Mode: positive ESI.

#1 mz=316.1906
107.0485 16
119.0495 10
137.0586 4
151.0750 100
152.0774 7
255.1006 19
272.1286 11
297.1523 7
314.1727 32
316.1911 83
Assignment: Likely formula C19H25NO3 ([M+H]+, ion C19H26NO3+). Retention 3.0 min.
Peaks: 316.1911 = C19H26NO3+ (precursor); 272.1286 = C16H18NO3+ (loss of C3H8); 151.0750 = C9H11O2+; 137.0586 = C8H9O2+; 119.0495 = C8H7O+; 107.0485 = C7H7O+
Structure candidates for C19H25NO3 [M+H]+, most likely first: 0.30 COc1cc(CCNC(C)CCc2ccc(O)cc2)ccc1O; 0.70 other

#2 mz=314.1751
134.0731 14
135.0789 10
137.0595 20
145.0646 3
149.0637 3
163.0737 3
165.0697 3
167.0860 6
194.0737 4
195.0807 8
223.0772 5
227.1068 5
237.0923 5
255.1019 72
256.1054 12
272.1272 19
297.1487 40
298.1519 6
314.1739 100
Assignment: Best ion formula, uncertain: C19H24NO3+. Retention 2.9 min.
Peaks: 314.1739 = C19H24NO3+ (precursor); 297.1487 = C19H21O3+ (loss of NH3); 272.1272 = C16H18NO3+ (loss of C3H6); 255.1019 = C16H15O3+ (loss of C3H9N); 227.1068 = C15H15O2+ (loss of C4H9NO); 195.0807 = C14H11O+; 167.0860 = C13H11+; 165.0697 = C13H9+; 145.0646 = C10H9O+; 137.0595 = C8H9O2+; 134.0731 = C9H10O+•

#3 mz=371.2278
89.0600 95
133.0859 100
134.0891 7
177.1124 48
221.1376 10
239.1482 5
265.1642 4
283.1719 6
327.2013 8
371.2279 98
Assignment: Composition C16H35O9+; not identified further. Retention 2.7 min.
Peaks: 371.2279 = C16H35O9+ (precursor); 327.2013 = C14H31O8+ (loss of C2H4O); 265.1642 = C12H25O6+; 239.1482 = C10H23O6+; 221.1376 = C10H21O5+; 89.0600 = C4H9O2+

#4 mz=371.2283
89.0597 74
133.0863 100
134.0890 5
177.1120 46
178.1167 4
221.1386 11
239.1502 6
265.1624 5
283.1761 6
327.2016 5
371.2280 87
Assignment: Composition C16H35O9+; not identified further. Retention 2.7 min.
Peaks: 371.2280 = C16H35O9+ (precursor); 327.2016 = C14H31O8+ (loss of C2H4O); 283.1761 = C12H27O7+ (loss of C4H8O2); 265.1624 = C12H25O6+; 221.1386 = C10H21O5+; 89.0597 = C4H9O2+

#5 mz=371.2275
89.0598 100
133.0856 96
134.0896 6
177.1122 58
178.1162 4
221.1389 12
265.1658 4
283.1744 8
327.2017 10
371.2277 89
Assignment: Composition C16H35O9+; not identified further. Class: Organooxygen compounds. Retention 2.7 min.
Peaks: 371.2277 = C16H35O9+ (precursor); 327.2017 = C14H31O8+ (loss of C2H4O); 283.1744 = C12H27O7+ (loss of C4H8O2); 221.1389 = C10H21O5+; 89.0598 = C4H9O2+

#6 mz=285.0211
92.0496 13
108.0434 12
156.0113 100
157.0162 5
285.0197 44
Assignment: Putatively Sulfachloropyridazine (C10H9ClN4O2S, [M+H]+): c1cc(N)ccc1S(=O)(=O)Nc1ccc(Cl)nn1 Ambiguous: Sulfaclozine (Nc1ccc(S(=O)(=O)Nc2cncc(Cl)n2)cc1) fits too. Retention 3.0 min.
Peaks: 285.0197 = C10H10ClN4O2S+ (precursor); 156.0113 = C6H6NO2S+; 108.0434 = C6H6NO+; 92.0496 = C6H6N+

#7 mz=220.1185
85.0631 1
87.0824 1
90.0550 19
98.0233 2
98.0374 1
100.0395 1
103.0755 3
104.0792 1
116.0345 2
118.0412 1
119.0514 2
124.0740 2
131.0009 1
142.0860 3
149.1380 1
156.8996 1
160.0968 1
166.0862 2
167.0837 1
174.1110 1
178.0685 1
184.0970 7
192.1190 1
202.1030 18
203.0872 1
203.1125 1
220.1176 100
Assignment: [M+H]+ of C9H17NO5: pantothenic acid, CC(C)(CO)C(O)C(=O)NCCC(=O)O. Class: Organooxygen compounds. Retention 1.8 min.
Peaks: 220.1176 = C9H18NO5+ (precursor); 184.0970 = C9H14NO3+ (loss of 2 H2O); 166.0862 = C9H12NO2+ (loss of 3 H2O); 160.0968 = C7H14NO3+ (loss of C2H4O2); 142.0860 = C7H12NO2+ (loss of C2H6O3); 116.0345 = C4H6NO3+; 103.0755 = C5H11O2+; 100.0395 = C4H6NO2+; 98.0233 = C4H4NO2+; 90.0550 = C3H8NO2+
Structure candidates for C9H17NO5 [M+H]+, most likely first: 0.91 pantothenic acid, CC(C)(CO)C(O)C(=O)NCCC(=O)O; 0.09 other

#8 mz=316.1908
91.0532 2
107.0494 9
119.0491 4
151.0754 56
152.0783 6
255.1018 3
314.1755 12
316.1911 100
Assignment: Composition C19H26NO3+; not identified further. Retention 3.0 min.
Peaks: 316.1911 = C19H26NO3+ (precursor); 151.0754 = C9H11O2+; 119.0491 = C8H7O+; 107.0494 = C7H7O+; 91.0532 = C7H7+

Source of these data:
Source: Homo sapiens
MS platform: maXis impact HD
Preparation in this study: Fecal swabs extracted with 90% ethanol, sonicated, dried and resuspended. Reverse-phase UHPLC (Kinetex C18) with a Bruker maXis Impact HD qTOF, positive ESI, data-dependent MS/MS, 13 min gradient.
Material: stool (fecal swab)
Extract: 90% ethanol-water
Method: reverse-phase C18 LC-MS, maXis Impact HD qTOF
Study: American Gut Phase 1 - Metabolomics
Keywords: human, stool, fecal, metabolome
MassIVE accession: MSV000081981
